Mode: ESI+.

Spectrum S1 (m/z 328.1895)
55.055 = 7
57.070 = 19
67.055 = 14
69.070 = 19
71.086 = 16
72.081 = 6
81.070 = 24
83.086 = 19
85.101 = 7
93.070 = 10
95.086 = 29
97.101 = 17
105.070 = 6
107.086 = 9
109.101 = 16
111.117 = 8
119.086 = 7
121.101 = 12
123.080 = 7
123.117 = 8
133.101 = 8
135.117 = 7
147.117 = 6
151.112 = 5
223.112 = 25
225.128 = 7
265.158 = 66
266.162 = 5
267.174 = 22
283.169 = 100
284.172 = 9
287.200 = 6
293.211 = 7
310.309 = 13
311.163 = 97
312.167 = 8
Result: Best ion formula, uncertain: C20H26NO3+. (p = 0.77). tR 5.2 min.
Peaks: 311.163 C20H23O3+ (NH3 lost); 283.169 C19H23O2+ (CH3NO lost); 267.174 C19H23O+ (CH3NO2 lost); 265.158 C19H21O+ (CH5NO2 lost); 225.128 C16H17O+; 223.112 C16H15O+; 151.112 C10H15O+; 147.117 C11H15+; 123.117 C9H15+; 123.080 C8H11O+; 119.086 C9H11+; 111.117 C8H15+; 109.101 C8H13+; 107.086 C8H11+; 105.070 C8H9+; 97.101 C7H13+; 95.086 C7H11+; 93.070 C7H9+; 85.101 C6H13+; 83.086 C6H11+; 81.070 C6H9+; 72.081 C4H10N+; 71.086 C5H11+; 69.070 C5H9+; 67.055 C5H7+; 57.070 C4H9+; 55.055 C4H7+

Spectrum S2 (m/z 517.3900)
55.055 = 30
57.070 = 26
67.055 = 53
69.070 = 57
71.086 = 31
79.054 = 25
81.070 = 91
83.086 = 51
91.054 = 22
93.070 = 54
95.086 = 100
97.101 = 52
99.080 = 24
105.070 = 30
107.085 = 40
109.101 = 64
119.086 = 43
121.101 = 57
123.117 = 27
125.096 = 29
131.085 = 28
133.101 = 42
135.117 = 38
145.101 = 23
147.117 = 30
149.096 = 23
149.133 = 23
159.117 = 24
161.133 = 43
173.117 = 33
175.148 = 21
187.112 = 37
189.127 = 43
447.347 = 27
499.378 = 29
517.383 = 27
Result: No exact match. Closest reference: alisol A 24-acetate, CC(=O)OC(C(O)CC(C)C1=C2CC(O)C3C4(C)CCC(=O)C(C)(C)C4CCC3(C)C2(C)CC1)C(C)(C)O ([M+H-H2O]+ 515.3731), shifted by +2.0157 (+H2). Ion formula C32H53O5+. The link is tentative. tR 5.2 min.
Peaks: 175.148 C13H19+; 161.133 C12H17+; 159.117 C12H15+; 149.133 C11H17+; 149.096 C10H13O+; 147.117 C11H15+; 145.101 C11H13+; 131.085 C10H11+; 125.096 C8H13O+; 123.117 C9H15+; 119.086 C9H11+; 109.101 C8H13+; 107.085 C8H11+; 105.070 C8H9+; 99.080 C6H11O+; 97.101 C7H13+; 95.086 C7H11+; 93.070 C7H9+; 91.054 C7H7+; 83.086 C6H11+; 81.070 C6H9+; 79.054 C6H7+; 71.086 C5H11+; 69.070 C5H9+; 67.055 C5H7+; 57.070 C4H9+; 55.055 C4H7+

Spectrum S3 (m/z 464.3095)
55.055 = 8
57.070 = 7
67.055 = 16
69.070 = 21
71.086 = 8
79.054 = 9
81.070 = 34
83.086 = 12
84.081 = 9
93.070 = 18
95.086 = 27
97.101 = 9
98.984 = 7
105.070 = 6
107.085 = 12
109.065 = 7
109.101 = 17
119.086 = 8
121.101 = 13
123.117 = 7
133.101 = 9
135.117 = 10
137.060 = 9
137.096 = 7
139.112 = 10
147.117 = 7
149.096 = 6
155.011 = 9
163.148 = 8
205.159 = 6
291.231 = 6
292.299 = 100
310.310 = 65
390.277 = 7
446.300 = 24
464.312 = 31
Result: C23H46NO6P, [M+H]+: LPE O-18:2 or an isomer (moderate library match). Class: ether lysophosphatidylethanolamine. tR 5.2 min.
Peaks: 464.312 precursor; 446.300 C23H45NO5P+ (H2O lost); 390.277 C20H41NO4P+ (C3H6O2 lost); 310.310 C20H40NO+; 292.299 C20H38N+; 155.011 C3H8O5P+; 123.117 C9H15+; 109.101 C8H13+; 107.085 C8H11+; 98.984 H4O4P+; 97.101 C7H13+; 95.086 C7H11+; 93.070 C7H9+; 84.081 C5H10N+; 83.086 C6H11+; 81.070 C6H9+; 79.054 C6H7+; 71.086 C5H11+

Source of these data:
Source: Homo sapiens
MS platform: Q Exactive
Study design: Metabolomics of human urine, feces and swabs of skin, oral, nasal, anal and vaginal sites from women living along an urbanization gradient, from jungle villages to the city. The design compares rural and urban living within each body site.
Material: feces
Extract: ethanol-water (9:1)
Method: C18 positive ESI, Q Exactive
Clinical group: healthy
Title: Amerindians UrbanizationGradient
Tags: feces, urine, skin, urban
